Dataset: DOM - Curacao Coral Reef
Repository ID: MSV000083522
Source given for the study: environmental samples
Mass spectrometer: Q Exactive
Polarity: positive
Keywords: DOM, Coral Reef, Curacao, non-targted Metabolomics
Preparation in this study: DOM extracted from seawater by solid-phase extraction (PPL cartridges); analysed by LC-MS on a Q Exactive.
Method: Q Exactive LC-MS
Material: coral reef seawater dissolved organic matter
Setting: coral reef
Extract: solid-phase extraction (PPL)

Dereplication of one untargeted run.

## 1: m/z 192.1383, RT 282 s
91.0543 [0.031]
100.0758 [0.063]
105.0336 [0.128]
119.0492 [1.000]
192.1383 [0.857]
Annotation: The ion is C12H18NO+.
Assigned peaks: 100.0758: C5H10NO+ loss of C7H8; 105.0336: C7H5O+ loss of C5H13N; 119.0492: C8H7O+ loss of C4H11N; 192.1383: C12H18NO+ precursor

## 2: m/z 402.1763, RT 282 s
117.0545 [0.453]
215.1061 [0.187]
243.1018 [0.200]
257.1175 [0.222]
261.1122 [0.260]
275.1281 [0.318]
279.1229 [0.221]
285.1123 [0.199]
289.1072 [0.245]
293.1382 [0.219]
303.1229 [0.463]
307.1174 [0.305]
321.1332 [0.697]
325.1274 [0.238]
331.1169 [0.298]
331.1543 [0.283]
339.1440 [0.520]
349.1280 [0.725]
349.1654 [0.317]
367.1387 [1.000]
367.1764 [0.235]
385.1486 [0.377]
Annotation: Likely formula C18H24O9 ([M+NH4]+, ion C18H28NO9+).
Assigned peaks: 117.0545: C5H9O3+; 215.1061: C14H15O2+; 243.1018: C15H15O3+; 257.1175: C16H17O3+; 261.1122: C15H17O4+; 275.1281: C16H19O4+; 279.1229: C15H19O5+; 285.1123: C17H17O4+; 289.1072: C16H17O5+; 293.1382: C16H21O5+; 303.1229: C17H19O5+ loss of CH9NO4; 307.1174: C16H19O6+ loss of C2H9NO3; 321.1332: C17H21O6+ loss of CH7NO3; 325.1274: C16H21O7+ loss of C2H7NO2; 331.1169: C18H19O6+ loss of H9NO3; 339.1440: C17H23O7+ loss of CH5NO2; 349.1280: C18H21O7+ loss of 2 H2O + NH3; 367.1387: C18H23O8+ loss of H2O + NH3; 385.1486: C18H25O9+ loss of NH3

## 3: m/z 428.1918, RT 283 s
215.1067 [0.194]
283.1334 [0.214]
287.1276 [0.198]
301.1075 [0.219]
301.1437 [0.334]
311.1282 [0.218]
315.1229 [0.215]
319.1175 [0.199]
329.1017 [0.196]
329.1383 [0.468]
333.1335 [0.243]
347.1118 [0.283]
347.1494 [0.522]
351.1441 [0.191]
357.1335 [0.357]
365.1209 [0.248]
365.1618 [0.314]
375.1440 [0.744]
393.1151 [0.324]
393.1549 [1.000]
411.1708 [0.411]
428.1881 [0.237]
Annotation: Likely formula C20H26O9 ([M+NH4]+, ion C20H30NO9+).
Assigned peaks: 215.1067: C14H15O2+; 283.1334: C18H19O3+; 287.1276: C17H19O4+; 301.1075: C17H17O5+; 301.1437: C18H21O4+; 311.1282: C19H19O4+; 315.1229: C18H19O5+; 319.1175: C17H19O6+; 329.1017: C18H17O6+ loss of C2H13NO3; 329.1383: C19H21O5+ loss of CH9NO4; 333.1335: C18H21O6+ loss of C2H9NO3; 347.1118: C18H19O7+ loss of C2H11NO2; 347.1494: C19H23O6+ loss of CH7NO3; 351.1441: C18H23O7+ loss of C2H7NO2; 357.1335: C20H21O6+ loss of H9NO3; 375.1440: C20H23O7+ loss of 2 H2O + NH3; 393.1549: C20H25O8+ loss of H2O + NH3; 428.1881: C20H30NO9+ precursor

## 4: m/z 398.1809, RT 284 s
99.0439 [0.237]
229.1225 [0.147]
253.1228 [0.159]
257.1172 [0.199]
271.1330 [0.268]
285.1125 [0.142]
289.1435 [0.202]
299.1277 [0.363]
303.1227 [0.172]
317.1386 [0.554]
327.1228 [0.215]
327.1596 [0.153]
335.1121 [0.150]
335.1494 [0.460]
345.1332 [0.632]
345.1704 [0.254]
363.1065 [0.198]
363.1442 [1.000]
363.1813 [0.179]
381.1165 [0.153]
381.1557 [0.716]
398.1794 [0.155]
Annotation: Likely formula C19H24O8 ([M+NH4]+, ion C19H28NO8+).
Assigned peaks: 99.0439: C5H7O2+; 229.1225: C15H17O2+; 253.1228: C17H17O2+; 257.1172: C16H17O3+; 271.1330: C17H19O3+; 285.1125: C17H17O4+; 289.1435: C17H21O4+; 299.1277: C18H19O4+ loss of CH9NO4; 303.1227: C17H19O5+ loss of C2H9NO3; 317.1386: C18H21O5+ loss of CH7NO3; 327.1228: C19H19O5+ loss of H9NO3; 335.1121: C17H19O7+ loss of C2H9NO; 335.1494: C18H23O6+ loss of CH5NO2; 345.1332: C19H21O6+ loss of 2 H2O + NH3; 363.1442: C19H23O7+ loss of H2O + NH3; 381.1557: C19H25O8+ loss of NH3; 398.1794: C19H28NO8+ precursor

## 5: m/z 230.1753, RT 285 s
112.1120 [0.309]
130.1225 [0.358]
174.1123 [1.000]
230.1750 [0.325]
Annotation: The ion is C12H24NO3+. Likely class: Piperidines.
Assigned peaks: 112.1120: C7H14N+; 130.1225: C7H16NO+; 174.1123: C8H16NO3+ loss of C4H8; 230.1750: C12H24NO3+ precursor

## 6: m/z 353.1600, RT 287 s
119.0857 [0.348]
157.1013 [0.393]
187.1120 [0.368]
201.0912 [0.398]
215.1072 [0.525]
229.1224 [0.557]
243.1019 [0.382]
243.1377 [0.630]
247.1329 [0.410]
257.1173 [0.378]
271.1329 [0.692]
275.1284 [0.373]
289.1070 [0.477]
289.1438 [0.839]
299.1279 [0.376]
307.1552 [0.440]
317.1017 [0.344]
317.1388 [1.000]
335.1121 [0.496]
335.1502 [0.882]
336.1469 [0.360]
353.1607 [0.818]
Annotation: Likely formula C18H24O7 ([M+H]+, ion C18H25O7+).
Ranked candidates for C18H24O7 [M+H]+: C=C(C)C1C2OC(=O)C1C1(O)C3OC3C3(CCC(C)(O)O3)C1(C)C2O: 0.07; CC(O)C1OC(=O)CC2C1CC1OC(=O)C3(C)C(O)C4OC4C2(C)C13 (in silico): 0.04; other: 0.89
Assigned peaks: 119.0857: C9H11+; 157.1013: C12H13+; 187.1120: C13H15O+; 201.0912: C13H13O2+; 215.1072: C14H15O2+; 229.1224: C15H17O2+; 243.1019: C15H15O3+; 243.1377: C16H19O2+; 247.1329: C15H19O3+; 257.1173: C16H17O3+ loss of C2H8O4; 271.1329: C17H19O3+ loss of CH6O4; 275.1284: C16H19O4+ loss of C2H6O3; 289.1070: C16H17O5+ loss of C2H8O2; 289.1438: C17H21O4+ loss of CH2O2 + H2O; 299.1279: C18H19O4+ loss of 3 H2O; 307.1552: C17H23O5+ loss of CH2O2; 317.1388: C18H21O5+ loss of 2 H2O; 335.1502: C18H23O6+ loss of H2O; 353.1607: C18H25O7+ precursor

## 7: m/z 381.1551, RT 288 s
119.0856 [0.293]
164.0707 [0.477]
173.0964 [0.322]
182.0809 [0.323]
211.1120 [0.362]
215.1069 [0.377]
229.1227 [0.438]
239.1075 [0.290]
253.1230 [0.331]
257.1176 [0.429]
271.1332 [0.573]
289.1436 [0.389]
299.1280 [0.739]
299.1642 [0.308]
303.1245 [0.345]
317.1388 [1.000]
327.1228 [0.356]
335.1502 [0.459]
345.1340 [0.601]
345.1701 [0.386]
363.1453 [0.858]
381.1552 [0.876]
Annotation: Likely formula C19H24O8 ([M+H]+, ion C19H25O8+).
Assigned peaks: 119.0856: C9H11+; 173.0964: C12H13O+; 211.1120: C15H15O+; 215.1069: C14H15O2+; 229.1227: C15H17O2+; 239.1075: C16H15O2+; 253.1230: C17H17O2+; 257.1176: C16H17O3+; 271.1332: C17H19O3+; 289.1436: C17H21O4+ loss of C2H4O4; 299.1280: C18H19O4+ loss of CH6O4; 317.1388: C18H21O5+ loss of CH2O2 + H2O; 327.1228: C19H19O5+ loss of 3 H2O; 335.1502: C18H23O6+ loss of CH2O2; 345.1340: C19H21O6+ loss of 2 H2O; 363.1453: C19H23O7+ loss of H2O; 381.1552: C19H25O8+ precursor

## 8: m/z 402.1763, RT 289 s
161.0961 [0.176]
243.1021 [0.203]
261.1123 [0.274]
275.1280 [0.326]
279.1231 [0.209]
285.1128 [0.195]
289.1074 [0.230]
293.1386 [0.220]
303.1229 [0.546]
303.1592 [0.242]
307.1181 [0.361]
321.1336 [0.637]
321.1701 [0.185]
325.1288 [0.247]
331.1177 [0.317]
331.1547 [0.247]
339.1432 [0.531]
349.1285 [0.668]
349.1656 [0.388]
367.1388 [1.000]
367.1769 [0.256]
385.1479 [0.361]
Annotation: Likely formula C18H24O9 ([M+NH4]+, ion C18H28NO9+).
Assigned peaks: 161.0961: C11H13O+; 243.1021: C15H15O3+; 261.1123: C15H17O4+; 275.1280: C16H19O4+; 279.1231: C15H19O5+; 285.1128: C17H17O4+; 289.1074: C16H17O5+; 293.1386: C16H21O5+; 303.1229: C17H19O5+ loss of CH9NO4; 307.1181: C16H19O6+ loss of C2H9NO3; 321.1336: C17H21O6+ loss of CH7NO3; 325.1288: C16H21O7+ loss of C2H7NO2; 331.1177: C18H19O6+ loss of H9NO3; 339.1432: C17H23O7+ loss of CH5NO2; 349.1285: C18H21O7+ loss of 2 H2O + NH3; 367.1388: C18H23O8+ loss of H2O + NH3

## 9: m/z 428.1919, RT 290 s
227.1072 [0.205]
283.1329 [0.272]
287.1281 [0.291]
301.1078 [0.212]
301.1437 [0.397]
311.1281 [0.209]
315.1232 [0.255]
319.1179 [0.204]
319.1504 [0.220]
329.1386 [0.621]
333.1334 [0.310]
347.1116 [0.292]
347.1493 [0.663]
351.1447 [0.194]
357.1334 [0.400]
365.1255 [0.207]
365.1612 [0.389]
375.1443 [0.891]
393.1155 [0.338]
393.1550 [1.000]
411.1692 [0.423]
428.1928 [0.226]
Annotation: Likely formula C20H26O9 ([M+NH4]+, ion C20H30NO9+).
Assigned peaks: 227.1072: C15H15O2+; 283.1329: C18H19O3+; 287.1281: C17H19O4+; 301.1078: C17H17O5+; 301.1437: C18H21O4+; 311.1281: C19H19O4+; 315.1232: C18H19O5+; 319.1179: C17H19O6+; 329.1386: C19H21O5+ loss of CH9NO4; 333.1334: C18H21O6+ loss of C2H9NO3; 347.1116: C18H19O7+ loss of C2H11NO2; 347.1493: C19H23O6+ loss of CH7NO3; 351.1447: C18H23O7+ loss of C2H7NO2; 357.1334: C20H21O6+ loss of H9NO3; 375.1443: C20H23O7+ loss of 2 H2O + NH3; 393.1550: C20H25O8+ loss of H2O + NH3; 428.1928: C20H30NO9+ precursor

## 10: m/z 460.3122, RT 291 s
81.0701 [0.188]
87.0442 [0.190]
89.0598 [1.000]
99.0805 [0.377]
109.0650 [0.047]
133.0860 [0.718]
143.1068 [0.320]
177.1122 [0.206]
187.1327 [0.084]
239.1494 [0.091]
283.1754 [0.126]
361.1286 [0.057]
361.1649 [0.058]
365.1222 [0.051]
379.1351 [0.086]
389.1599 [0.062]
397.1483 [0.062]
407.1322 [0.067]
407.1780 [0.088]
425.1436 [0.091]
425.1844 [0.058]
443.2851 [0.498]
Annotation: Likely formula C20H42O10 ([M+NH4]+, ion C20H46NO10+).
Assigned peaks: 81.0701: C6H9+; 87.0442: C4H7O2+; 89.0598: C4H9O2+; 99.0805: C6H11O+; 109.0650: C7H9O+; 133.0860: C6H13O3+; 143.1068: C8H15O2+; 177.1122: C8H17O4+; 187.1327: C10H19O3+; 239.1494: C10H23O6+; 283.1754: C12H27O7+; 443.2851: C20H43O10+ loss of NH3

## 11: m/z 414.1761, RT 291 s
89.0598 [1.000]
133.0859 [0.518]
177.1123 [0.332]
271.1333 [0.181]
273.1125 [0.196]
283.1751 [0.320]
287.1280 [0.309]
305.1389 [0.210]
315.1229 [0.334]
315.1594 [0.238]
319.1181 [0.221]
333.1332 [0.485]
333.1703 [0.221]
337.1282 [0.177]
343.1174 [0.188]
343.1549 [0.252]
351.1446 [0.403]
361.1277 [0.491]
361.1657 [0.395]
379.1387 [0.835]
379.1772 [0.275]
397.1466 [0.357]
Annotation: Likely formula C19H24O9 ([M+NH4]+, ion C19H28NO9+).
Assigned peaks: 89.0598: C4H9O2+; 133.0859: C6H13O3+; 177.1123: C8H17O4+; 271.1333: C17H19O3+; 273.1125: C16H17O4+; 287.1280: C17H19O4+; 305.1389: C17H21O5+; 315.1229: C18H19O5+ loss of CH9NO4; 319.1181: C17H19O6+ loss of C2H9NO3; 333.1332: C18H21O6+ loss of CH7NO3; 337.1282: C17H21O7+ loss of C2H7NO2; 343.1174: C19H19O6+ loss of H9NO3; 351.1446: C18H23O7+ loss of CH5NO2; 361.1277: C19H21O7+ loss of 2 H2O + NH3; 379.1387: C19H23O8+ loss of H2O + NH3

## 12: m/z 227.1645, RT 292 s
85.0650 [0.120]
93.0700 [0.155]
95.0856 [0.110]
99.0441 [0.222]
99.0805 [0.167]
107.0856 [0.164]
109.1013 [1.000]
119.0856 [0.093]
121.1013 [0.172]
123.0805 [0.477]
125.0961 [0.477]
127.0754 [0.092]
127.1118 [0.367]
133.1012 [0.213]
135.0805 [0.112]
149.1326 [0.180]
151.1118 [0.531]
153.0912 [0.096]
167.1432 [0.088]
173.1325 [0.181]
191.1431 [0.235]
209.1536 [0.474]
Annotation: Likely formula C13H22O3 ([M+H]+, ion C13H23O3+).
Ranked candidates for C13H22O3 [M+H]+: 6,6-dimethyl-2,5,10-undecanetrione, CC(=O)CCCC(C)(C)C(=O)CCC(C)=O: 0.19; other: 0.81
Assigned peaks: 85.0650: C5H9O+; 93.0700: C7H9+; 95.0856: C7H11+; 99.0441: C5H7O2+; 99.0805: C6H11O+; 107.0856: C8H11+; 109.1013: C8H13+; 119.0856: C9H11+; 121.1013: C9H13+; 123.0805: C8H11O+; 125.0961: C8H13O+; 127.0754: C7H11O2+; 127.1118: C8H15O+; 133.1012: C10H13+ loss of C3H10O3; 149.1326: C11H17+ loss of C2H6O3; 151.1118: C10H15O+ loss of C3H8O2; 153.0912: C9H13O2+ loss of C4H10O; 167.1432: C11H19O+ loss of C2H4O2; 173.1325: C13H17+ loss of 3 H2O; 191.1431: C13H19O+ loss of 2 H2O; 209.1536: C13H21O2+ loss of H2O

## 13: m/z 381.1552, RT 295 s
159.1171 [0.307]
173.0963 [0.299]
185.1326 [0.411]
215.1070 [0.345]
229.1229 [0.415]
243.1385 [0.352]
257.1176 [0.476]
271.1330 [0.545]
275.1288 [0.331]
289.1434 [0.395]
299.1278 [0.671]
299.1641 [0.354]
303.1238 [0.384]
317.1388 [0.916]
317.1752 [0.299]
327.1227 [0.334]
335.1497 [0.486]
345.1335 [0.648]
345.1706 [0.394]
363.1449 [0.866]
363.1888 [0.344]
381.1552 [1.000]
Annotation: The ion is C19H25O8+.
Assigned peaks: 159.1171: C12H15+; 173.0963: C12H13O+; 185.1326: C14H17+; 215.1070: C14H15O2+; 229.1229: C15H17O2+; 243.1385: C16H19O2+; 257.1176: C16H17O3+; 271.1330: C17H19O3+; 275.1288: C16H19O4+; 289.1434: C17H21O4+ loss of C2H4O4; 299.1278: C18H19O4+ loss of CH6O4; 303.1238: C17H19O5+ loss of C2H6O3; 317.1388: C18H21O5+ loss of CH2O2 + H2O; 327.1227: C19H19O5+ loss of 3 H2O; 335.1497: C18H23O6+ loss of CH2O2; 345.1335: C19H21O6+ loss of 2 H2O; 363.1449: C19H23O7+ loss of H2O; 381.1552: C19H25O8+ precursor

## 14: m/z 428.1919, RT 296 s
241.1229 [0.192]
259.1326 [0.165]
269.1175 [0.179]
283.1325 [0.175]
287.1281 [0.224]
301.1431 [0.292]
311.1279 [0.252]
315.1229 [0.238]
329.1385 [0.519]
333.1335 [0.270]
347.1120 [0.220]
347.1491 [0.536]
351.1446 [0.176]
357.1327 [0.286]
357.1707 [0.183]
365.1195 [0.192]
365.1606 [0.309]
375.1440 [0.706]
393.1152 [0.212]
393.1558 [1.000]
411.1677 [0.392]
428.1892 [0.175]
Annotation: Likely formula C20H26O9 ([M+NH4]+, ion C20H30NO9+).
Assigned peaks: 259.1326: C16H19O3+; 269.1175: C17H17O3+; 283.1325: C18H19O3+; 287.1281: C17H19O4+; 301.1431: C18H21O4+; 311.1279: C19H19O4+; 315.1229: C18H19O5+; 329.1385: C19H21O5+ loss of CH9NO4; 333.1335: C18H21O6+ loss of C2H9NO3; 347.1120: C18H19O7+ loss of C2H11NO2; 347.1491: C19H23O6+ loss of CH7NO3; 351.1446: C18H23O7+ loss of C2H7NO2; 357.1327: C20H21O6+ loss of H9NO3; 365.1606: C19H25O7+ loss of CH5NO2; 375.1440: C20H23O7+ loss of 2 H2O + NH3; 393.1558: C20H25O8+ loss of H2O + NH3; 428.1892: C20H30NO9+ precursor

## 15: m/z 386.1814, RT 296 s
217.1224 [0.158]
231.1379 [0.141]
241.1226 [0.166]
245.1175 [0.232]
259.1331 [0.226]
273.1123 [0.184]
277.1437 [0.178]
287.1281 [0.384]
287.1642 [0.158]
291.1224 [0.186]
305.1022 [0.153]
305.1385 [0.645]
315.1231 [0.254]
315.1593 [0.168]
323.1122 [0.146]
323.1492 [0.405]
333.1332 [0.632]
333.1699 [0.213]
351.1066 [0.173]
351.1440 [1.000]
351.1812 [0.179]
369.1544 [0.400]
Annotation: Likely formula C18H24O8 ([M+NH4]+, ion C18H28NO8+).
Assigned peaks: 217.1224: C14H17O2+; 231.1379: C15H19O2+; 241.1226: C16H17O2+; 245.1175: C15H17O3+; 259.1331: C16H19O3+; 273.1123: C16H17O4+; 277.1437: C16H21O4+; 287.1281: C17H19O4+ loss of CH9NO4; 291.1224: C16H19O5+ loss of C2H9NO3; 305.1022: C16H17O6+ loss of C2H11NO2; 305.1385: C17H21O5+ loss of CH7NO3; 315.1231: C18H19O5+ loss of H9NO3; 323.1122: C16H19O7+ loss of C2H9NO; 323.1492: C17H23O6+ loss of CH5NO2; 333.1332: C18H21O6+ loss of 2 H2O + NH3; 351.1440: C18H23O7+ loss of H2O + NH3; 369.1544: C18H25O8+ loss of NH3

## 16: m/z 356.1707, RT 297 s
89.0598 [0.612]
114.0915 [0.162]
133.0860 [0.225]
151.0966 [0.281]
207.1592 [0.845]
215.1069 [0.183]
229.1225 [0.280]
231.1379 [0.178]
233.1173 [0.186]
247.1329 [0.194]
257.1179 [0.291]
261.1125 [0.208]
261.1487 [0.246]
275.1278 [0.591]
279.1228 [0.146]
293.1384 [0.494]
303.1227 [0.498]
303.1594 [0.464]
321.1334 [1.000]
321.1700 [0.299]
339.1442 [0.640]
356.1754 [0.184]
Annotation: The ion is C17H26NO7+.
Assigned peaks: 89.0598: C4H9O2+; 133.0860: C6H13O3+; 151.0966: C6H15O4+; 215.1069: C14H15O2+; 229.1225: C15H17O2+; 231.1379: C15H19O2+; 233.1173: C14H17O3+; 247.1329: C15H19O3+; 257.1179: C16H17O3+ loss of CH9NO4; 261.1125: C15H17O4+ loss of C2H9NO3; 261.1487: C16H21O3+ loss of CH5NO4; 275.1278: C16H19O4+ loss of CH7NO3; 279.1228: C15H19O5+ loss of C2H7NO2; 293.1384: C16H21O5+ loss of CH5NO2; 303.1227: C17H19O5+ loss of 2 H2O + NH3; 321.1334: C17H21O6+ loss of H2O + NH3; 339.1442: C17H23O7+ loss of NH3

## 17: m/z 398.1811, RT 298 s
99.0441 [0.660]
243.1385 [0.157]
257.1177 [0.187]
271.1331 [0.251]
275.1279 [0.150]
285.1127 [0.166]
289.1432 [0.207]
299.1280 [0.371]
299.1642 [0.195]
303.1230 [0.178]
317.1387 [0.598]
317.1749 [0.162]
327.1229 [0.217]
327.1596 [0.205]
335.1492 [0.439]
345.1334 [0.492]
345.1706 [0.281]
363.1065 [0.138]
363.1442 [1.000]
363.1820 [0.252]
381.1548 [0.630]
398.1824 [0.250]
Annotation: The ion is C19H28NO8+.
Assigned peaks: 99.0441: C5H7O2+; 243.1385: C16H19O2+; 257.1177: C16H17O3+; 271.1331: C17H19O3+; 275.1279: C16H19O4+; 285.1127: C17H17O4+; 289.1432: C17H21O4+; 299.1280: C18H19O4+ loss of CH9NO4; 303.1230: C17H19O5+ loss of C2H9NO3; 317.1387: C18H21O5+ loss of CH7NO3; 327.1229: C19H19O5+ loss of H9NO3; 335.1492: C18H23O6+ loss of CH5NO2; 345.1334: C19H21O6+ loss of 2 H2O + NH3; 363.1442: C19H23O7+ loss of H2O + NH3; 381.1548: C19H25O8+ loss of NH3; 398.1824: C19H28NO8+ precursor

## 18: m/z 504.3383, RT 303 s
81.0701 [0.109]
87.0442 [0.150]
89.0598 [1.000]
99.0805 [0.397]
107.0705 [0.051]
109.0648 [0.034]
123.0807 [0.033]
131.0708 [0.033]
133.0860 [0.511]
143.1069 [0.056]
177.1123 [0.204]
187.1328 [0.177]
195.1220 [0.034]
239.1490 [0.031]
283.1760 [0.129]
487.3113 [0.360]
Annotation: Likely formula C22H46O11 ([M+NH4]+, ion C22H50NO11+). Likely class: Organooxygen compounds.
Assigned peaks: 81.0701: C6H9+; 87.0442: C4H7O2+; 89.0598: C4H9O2+; 99.0805: C6H11O+; 107.0705: C4H11O3+; 133.0860: C6H13O3+; 143.1069: C8H15O2+; 177.1123: C8H17O4+; 187.1328: C10H19O3+; 283.1760: C12H27O7+; 487.3113: C22H47O11+ loss of NH3

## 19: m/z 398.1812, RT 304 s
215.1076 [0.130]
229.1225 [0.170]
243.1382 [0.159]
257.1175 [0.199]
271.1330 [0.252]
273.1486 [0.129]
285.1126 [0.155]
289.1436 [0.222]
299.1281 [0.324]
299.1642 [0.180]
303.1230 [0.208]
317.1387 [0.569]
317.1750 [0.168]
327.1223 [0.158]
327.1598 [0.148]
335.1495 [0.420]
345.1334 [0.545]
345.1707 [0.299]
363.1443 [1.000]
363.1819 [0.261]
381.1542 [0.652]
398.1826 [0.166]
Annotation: The ion is C19H28NO8+.
Assigned peaks: 215.1076: C14H15O2+; 229.1225: C15H17O2+; 243.1382: C16H19O2+; 257.1175: C16H17O3+; 271.1330: C17H19O3+; 273.1486: C17H21O3+; 285.1126: C17H17O4+; 289.1436: C17H21O4+; 299.1281: C18H19O4+ loss of CH9NO4; 303.1230: C17H19O5+ loss of C2H9NO3; 317.1387: C18H21O5+ loss of CH7NO3; 327.1223: C19H19O5+ loss of H9NO3; 335.1495: C18H23O6+ loss of CH5NO2; 345.1334: C19H21O6+ loss of 2 H2O + NH3; 363.1443: C19H23O7+ loss of H2O + NH3; 381.1542: C19H25O8+ loss of NH3; 398.1826: C19H28NO8+ precursor

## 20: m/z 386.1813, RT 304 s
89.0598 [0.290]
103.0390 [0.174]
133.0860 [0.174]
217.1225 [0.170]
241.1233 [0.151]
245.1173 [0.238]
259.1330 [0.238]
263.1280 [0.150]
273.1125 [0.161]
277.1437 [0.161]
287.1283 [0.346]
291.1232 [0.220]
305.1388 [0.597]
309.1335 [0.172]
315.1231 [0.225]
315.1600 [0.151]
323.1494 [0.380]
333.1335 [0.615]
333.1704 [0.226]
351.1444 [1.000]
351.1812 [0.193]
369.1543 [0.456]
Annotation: Likely formula C18H24O8 ([M+NH4]+, ion C18H28NO8+).
Assigned peaks: 89.0598: C4H9O2+; 103.0390: C4H7O3+; 133.0860: C6H13O3+; 217.1225: C14H17O2+; 241.1233: C16H17O2+; 245.1173: C15H17O3+; 259.1330: C16H19O3+; 263.1280: C15H19O4+; 273.1125: C16H17O4+; 277.1437: C16H21O4+; 287.1283: C17H19O4+ loss of CH9NO4; 291.1232: C16H19O5+ loss of C2H9NO3; 305.1388: C17H21O5+ loss of CH7NO3; 309.1335: C16H21O6+ loss of C2H7NO2; 315.1231: C18H19O5+ loss of H9NO3; 323.1494: C17H23O6+ loss of CH5NO2; 333.1335: C18H21O6+ loss of 2 H2O + NH3; 351.1444: C18H23O7+ loss of H2O + NH3; 369.1543: C18H25O8+ loss of NH3

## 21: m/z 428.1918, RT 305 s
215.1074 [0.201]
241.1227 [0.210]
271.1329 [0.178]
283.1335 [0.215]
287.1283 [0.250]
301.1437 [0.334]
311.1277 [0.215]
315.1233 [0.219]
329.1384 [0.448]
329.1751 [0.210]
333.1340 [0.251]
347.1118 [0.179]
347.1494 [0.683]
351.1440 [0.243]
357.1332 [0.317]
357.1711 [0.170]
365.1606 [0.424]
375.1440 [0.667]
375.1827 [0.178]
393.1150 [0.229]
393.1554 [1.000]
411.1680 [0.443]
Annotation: Likely formula C20H26O9 ([M+NH4]+, ion C20H30NO9+).
Assigned peaks: 215.1074: C14H15O2+; 271.1329: C17H19O3+; 283.1335: C18H19O3+; 287.1283: C17H19O4+; 301.1437: C18H21O4+; 311.1277: C19H19O4+; 315.1233: C18H19O5+; 329.1384: C19H21O5+ loss of CH9NO4; 333.1340: C18H21O6+ loss of C2H9NO3; 347.1118: C18H19O7+ loss of C2H11NO2; 347.1494: C19H23O6+ loss of CH7NO3; 351.1440: C18H23O7+ loss of C2H7NO2; 357.1332: C20H21O6+ loss of H9NO3; 365.1606: C19H25O7+ loss of CH5NO2; 375.1440: C20H23O7+ loss of 2 H2O + NH3; 393.1554: C20H25O8+ loss of H2O + NH3

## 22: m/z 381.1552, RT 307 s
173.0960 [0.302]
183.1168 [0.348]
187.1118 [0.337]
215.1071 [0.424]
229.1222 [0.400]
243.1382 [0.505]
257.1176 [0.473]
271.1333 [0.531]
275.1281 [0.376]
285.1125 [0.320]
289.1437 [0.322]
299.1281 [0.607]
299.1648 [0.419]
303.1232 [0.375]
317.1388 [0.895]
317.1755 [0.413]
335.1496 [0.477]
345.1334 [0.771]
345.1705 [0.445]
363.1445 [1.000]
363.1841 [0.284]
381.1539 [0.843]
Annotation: The ion is C19H25O8+.
Assigned peaks: 173.0960: C12H13O+; 183.1168: C14H15+; 187.1118: C13H15O+; 215.1071: C14H15O2+; 229.1222: C15H17O2+; 243.1382: C16H19O2+; 257.1176: C16H17O3+; 271.1333: C17H19O3+; 275.1281: C16H19O4+; 285.1125: C17H17O4+ loss of C2H8O4; 289.1437: C17H21O4+ loss of C2H4O4; 299.1281: C18H19O4+ loss of CH6O4; 303.1232: C17H19O5+ loss of C2H6O3; 317.1388: C18H21O5+ loss of CH2O2 + H2O; 335.1496: C18H23O6+ loss of CH2O2; 345.1334: C19H21O6+ loss of 2 H2O; 363.1445: C19H23O7+ loss of H2O; 381.1539: C19H25O8+ precursor

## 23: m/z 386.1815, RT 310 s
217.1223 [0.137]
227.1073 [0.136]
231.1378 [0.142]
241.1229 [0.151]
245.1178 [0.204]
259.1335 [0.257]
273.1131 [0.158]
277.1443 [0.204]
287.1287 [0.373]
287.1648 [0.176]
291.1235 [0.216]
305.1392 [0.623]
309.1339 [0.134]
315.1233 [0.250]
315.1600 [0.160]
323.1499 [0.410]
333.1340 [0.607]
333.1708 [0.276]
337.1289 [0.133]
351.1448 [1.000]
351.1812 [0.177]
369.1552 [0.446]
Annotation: Likely formula C18H24O8 ([M+NH4]+, ion C18H28NO8+).
Assigned peaks: 217.1223: C14H17O2+; 227.1073: C15H15O2+; 231.1378: C15H19O2+; 241.1229: C16H17O2+; 245.1178: C15H17O3+; 259.1335: C16H19O3+; 273.1131: C16H17O4+; 277.1443: C16H21O4+; 287.1287: C17H19O4+ loss of CH9NO4; 291.1235: C16H19O5+ loss of C2H9NO3; 305.1392: C17H21O5+ loss of CH7NO3; 309.1339: C16H21O6+ loss of C2H7NO2; 315.1233: C18H19O5+ loss of H9NO3; 323.1499: C17H23O6+ loss of CH5NO2; 333.1340: C18H21O6+ loss of 2 H2O + NH3; 337.1289: C17H21O7+ loss of CH7NO; 351.1448: C18H23O7+ loss of H2O + NH3; 369.1552: C18H25O8+ loss of NH3

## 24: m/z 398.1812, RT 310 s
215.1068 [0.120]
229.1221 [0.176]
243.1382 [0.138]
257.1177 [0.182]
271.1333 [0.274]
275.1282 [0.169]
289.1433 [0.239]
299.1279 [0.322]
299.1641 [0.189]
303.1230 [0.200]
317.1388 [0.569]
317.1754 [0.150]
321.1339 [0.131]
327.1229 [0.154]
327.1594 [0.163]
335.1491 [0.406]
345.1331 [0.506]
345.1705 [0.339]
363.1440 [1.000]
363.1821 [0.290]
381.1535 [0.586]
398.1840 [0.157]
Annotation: Likely formula C19H24O8 ([M+NH4]+, ion C19H28NO8+).
Assigned peaks: 215.1068: C14H15O2+; 229.1221: C15H17O2+; 243.1382: C16H19O2+; 257.1177: C16H17O3+; 271.1333: C17H19O3+; 275.1282: C16H19O4+; 289.1433: C17H21O4+; 299.1279: C18H19O4+ loss of CH9NO4; 303.1230: C17H19O5+ loss of C2H9NO3; 317.1388: C18H21O5+ loss of CH7NO3; 321.1339: C17H21O6+ loss of C2H7NO2; 327.1229: C19H19O5+ loss of H9NO3; 335.1491: C18H23O6+ loss of CH5NO2; 345.1331: C19H21O6+ loss of 2 H2O + NH3; 363.1440: C19H23O7+ loss of H2O + NH3; 381.1535: C19H25O8+ loss of NH3; 398.1840: C19H28NO8+ precursor

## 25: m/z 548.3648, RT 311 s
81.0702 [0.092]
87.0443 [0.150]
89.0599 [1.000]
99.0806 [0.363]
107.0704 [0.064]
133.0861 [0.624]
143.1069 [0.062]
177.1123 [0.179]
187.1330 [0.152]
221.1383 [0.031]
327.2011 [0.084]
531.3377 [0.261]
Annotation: Likely formula C24H50O12 ([M+NH4]+, ion C24H54NO12+).
Assigned peaks: 81.0702: C6H9+; 87.0443: C4H7O2+; 89.0599: C4H9O2+; 99.0806: C6H11O+; 107.0704: C4H11O3+; 133.0861: C6H13O3+; 143.1069: C8H15O2+; 177.1123: C8H17O4+; 187.1330: C10H19O3+; 327.2011: C14H31O8+; 531.3377: C24H51O12+ loss of NH3
